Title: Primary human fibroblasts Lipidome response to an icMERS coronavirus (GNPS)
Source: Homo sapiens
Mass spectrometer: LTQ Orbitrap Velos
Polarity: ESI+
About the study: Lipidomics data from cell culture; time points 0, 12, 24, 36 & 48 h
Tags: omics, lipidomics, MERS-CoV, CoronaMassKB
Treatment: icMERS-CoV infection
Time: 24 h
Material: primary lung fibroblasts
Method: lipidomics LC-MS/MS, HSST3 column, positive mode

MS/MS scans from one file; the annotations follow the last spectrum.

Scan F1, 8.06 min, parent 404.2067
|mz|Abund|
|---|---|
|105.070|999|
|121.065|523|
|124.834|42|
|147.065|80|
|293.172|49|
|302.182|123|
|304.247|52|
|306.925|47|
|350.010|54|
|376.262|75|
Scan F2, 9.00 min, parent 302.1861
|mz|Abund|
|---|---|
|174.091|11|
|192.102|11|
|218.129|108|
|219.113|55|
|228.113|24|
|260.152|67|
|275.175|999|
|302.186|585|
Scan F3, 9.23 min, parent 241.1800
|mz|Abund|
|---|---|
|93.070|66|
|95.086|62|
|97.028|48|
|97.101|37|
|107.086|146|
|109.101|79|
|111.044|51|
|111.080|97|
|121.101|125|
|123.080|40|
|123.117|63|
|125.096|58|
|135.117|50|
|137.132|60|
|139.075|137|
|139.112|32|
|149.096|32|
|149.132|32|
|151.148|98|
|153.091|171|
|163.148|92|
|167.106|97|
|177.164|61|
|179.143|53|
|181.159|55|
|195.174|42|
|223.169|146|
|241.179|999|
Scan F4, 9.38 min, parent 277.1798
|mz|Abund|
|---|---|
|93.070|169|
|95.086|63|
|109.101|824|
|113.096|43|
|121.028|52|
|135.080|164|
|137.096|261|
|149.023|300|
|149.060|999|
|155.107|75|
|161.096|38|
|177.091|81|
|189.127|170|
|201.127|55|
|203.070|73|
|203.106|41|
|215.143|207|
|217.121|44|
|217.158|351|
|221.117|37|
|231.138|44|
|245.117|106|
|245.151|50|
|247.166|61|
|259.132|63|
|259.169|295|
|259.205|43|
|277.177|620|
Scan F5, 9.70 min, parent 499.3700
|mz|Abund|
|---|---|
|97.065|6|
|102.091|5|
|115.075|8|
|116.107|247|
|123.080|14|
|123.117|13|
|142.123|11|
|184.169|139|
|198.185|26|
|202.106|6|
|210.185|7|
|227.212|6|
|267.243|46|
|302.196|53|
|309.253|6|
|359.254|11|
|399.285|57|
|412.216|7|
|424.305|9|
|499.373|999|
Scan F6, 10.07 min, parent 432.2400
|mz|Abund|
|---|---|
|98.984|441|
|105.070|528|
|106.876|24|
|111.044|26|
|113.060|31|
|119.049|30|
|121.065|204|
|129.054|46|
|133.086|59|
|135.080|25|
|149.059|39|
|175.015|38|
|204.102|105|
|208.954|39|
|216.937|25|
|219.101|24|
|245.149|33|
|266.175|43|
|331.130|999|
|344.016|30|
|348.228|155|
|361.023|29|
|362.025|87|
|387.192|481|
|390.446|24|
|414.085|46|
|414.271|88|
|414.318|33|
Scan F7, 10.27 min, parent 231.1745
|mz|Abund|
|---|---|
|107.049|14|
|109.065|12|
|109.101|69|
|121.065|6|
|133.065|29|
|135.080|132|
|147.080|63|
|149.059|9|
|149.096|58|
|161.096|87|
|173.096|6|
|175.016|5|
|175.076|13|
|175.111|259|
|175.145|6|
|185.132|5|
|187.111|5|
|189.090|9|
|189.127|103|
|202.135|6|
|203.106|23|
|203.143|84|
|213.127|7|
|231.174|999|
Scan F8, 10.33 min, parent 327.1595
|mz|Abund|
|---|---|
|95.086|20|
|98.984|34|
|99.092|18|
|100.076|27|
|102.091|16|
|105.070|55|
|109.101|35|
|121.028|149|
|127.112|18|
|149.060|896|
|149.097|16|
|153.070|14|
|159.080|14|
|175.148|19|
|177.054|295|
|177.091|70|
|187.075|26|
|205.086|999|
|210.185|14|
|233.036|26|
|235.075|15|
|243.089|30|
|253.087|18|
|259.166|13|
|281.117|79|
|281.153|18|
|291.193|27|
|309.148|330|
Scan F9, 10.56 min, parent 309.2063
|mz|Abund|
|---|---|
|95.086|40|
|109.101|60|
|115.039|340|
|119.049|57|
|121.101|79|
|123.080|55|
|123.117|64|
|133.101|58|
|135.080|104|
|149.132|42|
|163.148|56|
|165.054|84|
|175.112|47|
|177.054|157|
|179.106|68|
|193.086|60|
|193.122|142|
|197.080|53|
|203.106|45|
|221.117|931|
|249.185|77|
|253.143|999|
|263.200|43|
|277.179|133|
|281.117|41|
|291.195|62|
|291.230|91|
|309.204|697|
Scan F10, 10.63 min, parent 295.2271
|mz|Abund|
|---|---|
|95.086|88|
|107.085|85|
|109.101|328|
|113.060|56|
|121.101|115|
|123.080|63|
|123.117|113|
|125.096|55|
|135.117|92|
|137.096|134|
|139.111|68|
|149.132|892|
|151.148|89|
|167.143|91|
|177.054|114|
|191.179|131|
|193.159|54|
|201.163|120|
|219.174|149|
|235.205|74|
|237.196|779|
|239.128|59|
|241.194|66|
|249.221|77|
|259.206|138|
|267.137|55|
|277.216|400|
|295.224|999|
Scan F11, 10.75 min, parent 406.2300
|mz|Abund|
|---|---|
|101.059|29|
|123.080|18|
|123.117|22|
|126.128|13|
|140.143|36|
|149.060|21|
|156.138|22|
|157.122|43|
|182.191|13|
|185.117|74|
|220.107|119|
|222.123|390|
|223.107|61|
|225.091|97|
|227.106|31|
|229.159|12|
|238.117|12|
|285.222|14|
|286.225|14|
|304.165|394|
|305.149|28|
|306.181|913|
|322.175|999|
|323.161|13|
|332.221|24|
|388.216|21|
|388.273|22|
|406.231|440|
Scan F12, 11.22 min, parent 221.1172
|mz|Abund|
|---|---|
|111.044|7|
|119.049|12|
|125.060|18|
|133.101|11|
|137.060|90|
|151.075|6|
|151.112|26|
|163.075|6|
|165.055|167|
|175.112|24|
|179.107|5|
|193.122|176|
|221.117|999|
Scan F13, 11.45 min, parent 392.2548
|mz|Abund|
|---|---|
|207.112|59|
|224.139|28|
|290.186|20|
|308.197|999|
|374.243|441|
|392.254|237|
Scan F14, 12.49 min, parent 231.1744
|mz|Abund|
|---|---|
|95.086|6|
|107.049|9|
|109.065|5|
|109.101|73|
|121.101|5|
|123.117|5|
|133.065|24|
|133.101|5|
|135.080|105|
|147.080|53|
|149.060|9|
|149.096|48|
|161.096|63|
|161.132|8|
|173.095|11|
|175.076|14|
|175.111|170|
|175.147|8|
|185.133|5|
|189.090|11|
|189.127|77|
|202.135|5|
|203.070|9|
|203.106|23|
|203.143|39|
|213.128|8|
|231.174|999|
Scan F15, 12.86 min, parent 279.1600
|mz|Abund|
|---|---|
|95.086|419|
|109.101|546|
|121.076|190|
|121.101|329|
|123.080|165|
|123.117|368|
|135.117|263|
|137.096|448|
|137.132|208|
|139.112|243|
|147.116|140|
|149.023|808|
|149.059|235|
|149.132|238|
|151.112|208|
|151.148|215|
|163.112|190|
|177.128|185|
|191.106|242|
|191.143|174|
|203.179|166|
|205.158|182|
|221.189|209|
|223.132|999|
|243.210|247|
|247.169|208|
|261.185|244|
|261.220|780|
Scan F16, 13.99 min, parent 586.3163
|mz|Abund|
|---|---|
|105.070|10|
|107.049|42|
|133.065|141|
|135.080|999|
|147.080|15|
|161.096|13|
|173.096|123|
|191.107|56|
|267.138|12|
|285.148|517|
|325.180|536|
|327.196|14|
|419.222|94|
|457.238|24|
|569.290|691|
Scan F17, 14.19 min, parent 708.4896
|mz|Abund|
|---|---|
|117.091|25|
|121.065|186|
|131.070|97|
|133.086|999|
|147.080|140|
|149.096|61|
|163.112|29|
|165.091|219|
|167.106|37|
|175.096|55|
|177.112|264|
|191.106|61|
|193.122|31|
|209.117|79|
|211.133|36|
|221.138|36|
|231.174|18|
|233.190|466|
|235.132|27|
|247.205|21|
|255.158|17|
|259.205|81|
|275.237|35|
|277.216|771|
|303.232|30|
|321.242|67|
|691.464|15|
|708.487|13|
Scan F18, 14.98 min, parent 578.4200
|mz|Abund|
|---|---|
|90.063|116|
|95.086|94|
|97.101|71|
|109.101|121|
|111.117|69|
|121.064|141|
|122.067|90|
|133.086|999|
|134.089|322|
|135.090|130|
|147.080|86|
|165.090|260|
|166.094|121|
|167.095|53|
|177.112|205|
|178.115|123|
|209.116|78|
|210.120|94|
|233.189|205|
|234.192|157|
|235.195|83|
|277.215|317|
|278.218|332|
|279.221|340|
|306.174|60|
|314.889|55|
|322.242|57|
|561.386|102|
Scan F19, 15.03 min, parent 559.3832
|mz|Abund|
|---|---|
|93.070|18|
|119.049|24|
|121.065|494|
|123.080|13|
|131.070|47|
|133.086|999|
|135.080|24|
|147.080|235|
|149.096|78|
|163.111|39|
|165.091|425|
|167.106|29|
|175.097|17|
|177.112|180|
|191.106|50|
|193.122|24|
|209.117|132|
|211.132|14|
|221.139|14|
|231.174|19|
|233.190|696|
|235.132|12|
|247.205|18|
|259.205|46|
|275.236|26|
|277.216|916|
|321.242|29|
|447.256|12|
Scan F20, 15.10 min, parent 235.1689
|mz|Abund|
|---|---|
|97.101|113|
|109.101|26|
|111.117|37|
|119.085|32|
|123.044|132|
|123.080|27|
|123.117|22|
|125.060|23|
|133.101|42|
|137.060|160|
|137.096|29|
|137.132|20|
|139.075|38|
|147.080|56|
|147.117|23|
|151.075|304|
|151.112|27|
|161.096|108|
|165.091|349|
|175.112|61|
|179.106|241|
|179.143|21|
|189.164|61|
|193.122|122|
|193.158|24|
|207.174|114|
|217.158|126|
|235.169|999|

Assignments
F1 (404.2067): Likely formula C22H26O6 ([M+NH4]+, ion C22H30NO6+). (p = 0.92).
Possible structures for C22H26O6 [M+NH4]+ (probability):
- 0.47 Cc1ccc(C2OC3COC(c4ccc(C)cc4)OC3C(C(O)CO)O2)cc1
- 0.09 Cc1ccc(C2OCC(C(O)C(O)C3COC(c4ccc(C)cc4)O3)O2)cc1
- 0.04 Cc1ccccc1C1OC2COC(c3ccccc3C)OC2C(C(O)CO)O1
- 0.03 Cc1ccc(C2OCC(C3OC(c4ccc(C)cc4)OC3C(O)CO)O2)cc1
- 0.37 other
Peaks:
- 105.070: C8H9+
- 121.065: C8H9O+
- 147.065: C6H11O4+
- 293.172: C17H25O4+
F2 (302.1861): Likely formula C17H23N3O2 ([M+H]+, ion C17H24N3O2+). (p = 0.95).
Peaks:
- 218.129: C12H16N3O+ (loss of C5H8O)
- 219.113: C12H15N2O2+ (loss of C5H9N)
- 275.175: C16H23N2O2+ (loss of HCN)
- 302.186: precursor
F3 (241.1800): Composition C14H25O3+; not identified further. (p = 1.00).
Peaks:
- 93.070: C7H9+
- 95.086: C7H11+
- 97.028: C5H5O2+
- 97.101: C7H13+
- 107.086: C8H11+
- 109.101: C8H13+
- 111.044: C6H7O2+
- 111.080: C7H11O+
- 121.101: C9H13+
- 123.080: C8H11O+
- 123.117: C9H15+
- 125.096: C8H13O+
- 135.117: C10H15+
- 137.132: C10H17+
- 139.075: C8H11O2+
- 139.112: C9H15O+
- 149.132: C11H17+ (loss of C3H8O3)
- 151.148: C11H19+ (loss of C3H6O3)
- 153.091: C9H13O2+ (loss of C5H12O)
- 163.148: C12H19+ (loss of C2H6O3)
- 167.106: C10H15O2+ (loss of C4H10O)
- 177.164: C13H21+ (loss of CH2O2 + H2O)
- 179.143: C12H19O+ (loss of C2H6O2)
- 181.159: C12H21O+ (loss of C2H4O2)
- 195.174: C13H23O+ (loss of CH2O2)
- 223.169: C14H23O2+ (loss of H2O)
- 241.179: precursor
F4 (277.1798): Composition C17H25O3+; not identified further. (p = 1.00).
Peaks:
- 93.070: C7H9+
- 95.086: C7H11+
- 109.101: C8H13+
- 113.096: C7H13O+
- 121.028: C7H5O2+
- 135.080: C9H11O+
- 137.096: C9H13O+
- 149.023: C8H5O3+
- 149.060: C9H9O2+
- 155.107: C9H15O2+
- 177.091: C11H13O2+
- 189.127: C13H17O+ (loss of C4H8O2)
- 201.127: C14H17O+ (loss of C3H8O2)
- 203.106: C13H15O2+ (loss of C4H10O)
- 215.143: C15H19O+ (loss of C2H6O2)
- 217.121: C14H17O2+ (loss of C3H8O)
- 217.158: C15H21O+ (loss of C2H4O2)
- 231.138: C15H19O2+ (loss of C2H6O)
- 259.169: C17H23O2+ (loss of H2O)
- 277.177: precursor
F5 (499.3700): Likely formula C27H50N2O6 ([M+H]+, ion C27H51N2O6+).
Peaks:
- 116.107: C6H14NO+
- 123.080: C8H11O+
- 123.117: C9H15+
- 142.123: C8H16NO+
- 184.169: C11H22NO+
- 198.185: C12H24NO+
- 267.243: C16H31N2O+
- 302.196: C15H28NO5+
- 359.254: C18H35N2O5+
- 399.285: C21H39N2O5+
- 499.373: precursor
F6 (432.2400): Not annotated.
F7 (231.1745): Composition C16H23O+; not identified further. (p = 0.99).
Peaks:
- 107.049: C7H7O+
- 109.065: C7H9O+
- 109.101: C8H13+
- 133.065: C9H9O+ (loss of C7H14)
- 135.080: C9H11O+ (loss of C7H12)
- 147.080: C10H11O+ (loss of C6H12)
- 149.096: C10H13O+ (loss of C6H10)
- 161.096: C11H13O+ (loss of C5H10)
- 175.111: C12H15O+ (loss of C4H8)
- 189.127: C13H17O+ (loss of C3H6)
- 203.143: C14H19O+ (loss of C2H4)
- 231.174: precursor
F8 (327.1595): Likely formula C20H22O4 ([M+H]+, ion C20H23O4+). Class: Organooxygen compounds. (p = 0.98).
Possible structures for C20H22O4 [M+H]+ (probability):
- 0.21 CCOc1ccc(C(=O)CCC(=O)c2ccc(OCC)cc2)cc1 (in silico)
- 0.79 other
Peaks:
- 105.070: C8H9+
- 121.028: C7H5O2+
- 149.060: C9H9O2+
- 177.054: C10H9O3+
- 177.091: C11H13O2+
- 205.086: C12H13O3+
- 281.117: C18H17O3+ (loss of C2H6O)
- 309.148: C20H21O3+ (loss of H2O)
F9 (309.2063): Likely formula C18H28O4 ([M+H]+, ion C18H29O4+).
Peaks:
- 95.086: C7H11+
- 109.101: C8H13+
- 115.039: C5H7O3+
- 119.049: C8H7O+
- 121.101: C9H13+
- 123.080: C8H11O+
- 123.117: C9H15+
- 133.101: C10H13+
- 135.080: C9H11O+
- 149.132: C11H17+
- 163.148: C12H19+
- 165.054: C9H9O3+
- 175.112: C12H15O+
- 179.106: C11H15O2+
- 193.086: C11H13O3+
- 193.122: C12H17O2+
- 197.080: C10H13O4+
- 221.117: C13H17O3+ (loss of C5H12O)
- 249.185: C16H25O2+ (loss of C2H4O2)
- 253.143: C14H21O4+ (loss of C4H8)
- 263.200: C17H27O2+ (loss of CH2O2)
- 277.179: C17H25O3+ (loss of CH4O)
- 291.195: C18H27O3+ (loss of H2O)
- 309.204: precursor
F10 (295.2271): Composition C18H31O3+; not identified further. (p = 1.00).
Peaks:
- 95.086: C7H11+
- 107.085: C8H11+
- 109.101: C8H13+
- 113.060: C6H9O2+
- 121.101: C9H13+
- 123.080: C8H11O+
- 123.117: C9H15+
- 125.096: C8H13O+
- 135.117: C10H15+
- 137.096: C9H13O+
- 139.111: C9H15O+
- 149.132: C11H17+
- 151.148: C11H19+
- 167.143: C11H19O+
- 191.179: C14H23+
- 193.159: C13H21O+
- 201.163: C15H21+ (loss of C3H10O3)
- 219.174: C15H23O+ (loss of C3H8O2)
- 235.205: C16H27O+ (loss of C2H4O2)
- 241.194: C18H25+ (loss of 3 H2O)
- 249.221: C17H29O+ (loss of CH2O2)
- 259.206: C18H27O+ (loss of 2 H2O)
- 277.216: C18H29O2+ (loss of H2O)
- 295.224: precursor
F11 (406.2300): Likely formula C21H31N3O5 ([M+H]+, ion C21H32N3O5+).
Peaks:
- 157.122: C9H17O2+
- 185.117: C10H17O3+
- 220.107: C11H14N3O2+
- 222.123: C11H16N3O2+
- 223.107: C11H15N2O3+
- 304.165: C16H22N3O3+
- 306.181: C16H24N3O3+
- 322.175: C16H24N3O4+ (loss of C5H8O)
- 406.231: precursor
F12 (221.1172): Likely formula C13H16O3 ([M+H]+, ion C13H17O3+). (p = 0.95).
Possible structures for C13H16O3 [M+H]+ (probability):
- 0.05 8-methoxy-2,2-dimethyl-3,4-dihydrochromene-6-carbaldehyde, COc1cc(C=O)cc2c1OC(C)(C)CC2
- 0.04 7-methoxy-2,2-dimethyl-3,4-dihydrochromene-6-carbaldehyde, COc1cc2c(cc1C=O)CCC(C)(C)O2
- 0.03 2-hydroxy-4-methoxy-5-(2-methylbut-3-en-2-yl)benzaldehyde, C=CC(C)(C)c1cc(C=O)c(O)cc1OC
- 0.88 other
Peaks:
- 119.049: C8H7O+
- 125.060: C7H9O2+ (loss of C6H8O)
- 133.101: C10H13+ (loss of C3H4O3)
- 137.060: C8H9O2+ (loss of C5H8O)
- 151.112: C10H15O+ (loss of C3H2O2)
- 165.055: C9H9O3+ (loss of C4H8)
- 175.112: C12H15O+ (loss of CH2O2)
- 193.122: C12H17O2+ (loss of CO)
- 221.117: precursor
F13 (392.2548): Likely formula C21H33N3O4 ([M+H]+, ion C21H34N3O4+). (p = 0.99).
Possible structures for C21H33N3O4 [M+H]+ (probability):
- 0.04 CC(C)(C)C(=O)Nc1cc(NC(=O)C(C)(C)C)c(O)c(NC(=O)C(C)(C)C)c1 (in silico)
- 0.04 CC(C)CC(=O)Nc1cc(NC(=O)CC(C)C)c(O)c(NC(=O)CC(C)C)c1 (in silico)
- 0.03 CCCCC(=O)Nc1cc(NC(=O)CCCC)c(O)c(NC(=O)CCCC)c1 (in silico)
- 0.89 other
Peaks:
- 207.112: C11H15N2O2+
- 308.197: C16H26N3O3+ (loss of C5H8O)
- 374.243: C21H32N3O3+ (loss of H2O)
- 392.254: precursor
F14 (231.1744): Composition C16H23O+; not identified further.
Peaks:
- 107.049: C7H7O+
- 109.101: C8H13+
- 133.065: C9H9O+ (loss of C7H14)
- 135.080: C9H11O+ (loss of C7H12)
- 147.080: C10H11O+ (loss of C6H12)
- 149.096: C10H13O+ (loss of C6H10)
- 161.096: C11H13O+ (loss of C5H10)
- 161.132: C12H17+ (loss of C4H6O)
- 173.095: C12H13O+ (loss of C4H10)
- 175.111: C12H15O+ (loss of C4H8)
- 175.147: C13H19+ (loss of C3H4O)
- 189.127: C13H17O+ (loss of C3H6)
- 203.143: C14H19O+ (loss of C2H4)
- 231.174: precursor
F15 (279.1600): Likely formula C16H22O4 ([M+H]+, ion C16H23O4+). Class: Benzene and substituted derivatives. (p = 0.97).
Possible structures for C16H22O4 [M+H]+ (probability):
- 0.19 Dibutyl phthalate, CCCCOC(=O)c1ccccc1C(=O)OCCCC
- 0.12 Diisobutyl phthalate, CC(C)COC(=O)c1ccccc1C(=O)OCC(C)C
- 0.69 other
Peaks:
- 95.086: C7H11+
- 109.101: C8H13+
- 121.101: C9H13+
- 123.080: C8H11O+
- 123.117: C9H15+
- 135.117: C10H15+
- 137.096: C9H13O+
- 137.132: C10H17+
- 139.112: C9H15O+
- 147.116: C11H15+
- 149.023: C8H5O3+
- 149.059: C9H9O2+
- 149.132: C11H17+
- 151.112: C10H15O+
- 151.148: C11H19+
- 163.112: C11H15O+
- 177.128: C12H17O+
- 191.106: C12H15O2+ (loss of C4H8O2)
- 191.143: C13H19O+ (loss of C3H4O3)
- 205.158: C14H21O+ (loss of C2H2O3)
- 223.132: C13H19O3+ (loss of C3H4O)
F16 (586.3163): Composition C36H44NO6+; not identified further. Class: Benzene and substituted derivatives.
Peaks:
- 107.049: C7H7O+
- 133.065: C9H9O+
- 135.080: C9H11O+
- 173.096: C12H13O+
- 191.107: C12H15O2+
- 285.148: C18H21O3+
- 325.180: C21H25O3+
- 419.222: C27H31O4+
- 569.290: C36H41O6+ (loss of NH3)
F17 (708.4896): Likely formula C36H66O12 ([M+NH4]+, ion C36H70NO12+). (p = 0.90).
Possible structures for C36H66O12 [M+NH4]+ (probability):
- 0.27 Octoxynol-11, CC(C)(C)CC(C)(C)c1ccc(OCCOCCOCCOCCOCCOCCOCCOCCOCCOCCOCCO)cc1
- 0.20 CCCCCCCCc1ccc(OCCOCCOCCOCCOCCOCCOCCOCCOCCOCCOCCO)cc1
- 0.53 other
Peaks:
- 121.065: C8H9O+
- 131.070: C6H11O3+
- 133.086: C6H13O3+
- 147.080: C10H11O+
- 149.096: C10H13O+
- 165.091: C10H13O2+
- 175.096: C8H15O4+
- 177.112: C8H17O4+
- 191.106: C12H15O2+
- 209.117: C12H17O3+
- 233.190: C16H25O+
- 259.205: C18H27O+
- 277.216: C18H29O2+
- 321.242: C20H33O3+
- 708.487: precursor
F18 (578.4200): Composition C28H61NNaO9+; not identified further. Another ion of the same compound would help confirm this. (p = 0.94).
Peaks:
- 95.086: C7H11+
- 97.101: C7H13+
- 109.101: C8H13+
- 111.117: C8H15+
- 121.064: C8H9O+
- 133.086: C6H13O3+
- 147.080: C10H11O+
- 177.112: C8H17O4+
F19 (559.3832): Level 3: related to the [M+H]+ ion of Nonoxynol-9, CCCCCCCCCc1ccc(OCCOCCOCCOCCOCCOCCOCCOCCOCCO)cc1, with -C3H6O (-58.0419 Da). That gives C30H54O9 ([M+H]+). Treat the relationship as a lead only.
Peaks:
- 121.065: C8H9O+
- 133.086: C6H13O3+
- 147.080: C10H11O+
- 165.091: C10H13O2+
- 177.112: C8H17O4+
- 209.117: C12H17O3+
- 211.132: C12H19O3+
- 233.190: C16H25O+
- 235.132: C14H19O3+
- 247.205: C17H27O+
- 277.216: C18H29O2+
F20 (235.1689): Composition C15H23O2+; not identified further.
Peaks:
- 97.101: C7H13+
- 109.101: C8H13+
- 111.117: C8H15+
- 119.085: C9H11+
- 123.044: C7H7O2+
- 123.080: C8H11O+
- 123.117: C9H15+
- 125.060: C7H9O2+
- 133.101: C10H13+
- 137.060: C8H9O2+ (loss of C7H14)
- 137.096: C9H13O+ (loss of C6H10O)
- 137.132: C10H17+ (loss of C5H6O2)
- 139.075: C8H11O2+ (loss of C7H12)
- 147.080: C10H11O+ (loss of C5H12O)
- 147.117: C11H15+ (loss of C4H8O2)
- 151.075: C9H11O2+ (loss of C6H12)
- 151.112: C10H15O+ (loss of C5H8O)
- 161.096: C11H13O+ (loss of C4H10O)
- 165.091: C10H13O2+ (loss of C5H10)
- 175.112: C12H15O+ (loss of C3H8O)
- 179.106: C11H15O2+ (loss of C4H8)
- 179.143: C12H19O+ (loss of C3H4O)
- 189.164: C14H21+ (loss of CH2O2)
- 193.122: C12H17O2+ (loss of C3H6)
- 193.158: C13H21O+ (loss of C2H2O)
- 207.174: C14H23O+ (loss of CO)
- 217.158: C15H21O+ (loss of H2O)
- 235.169: precursor
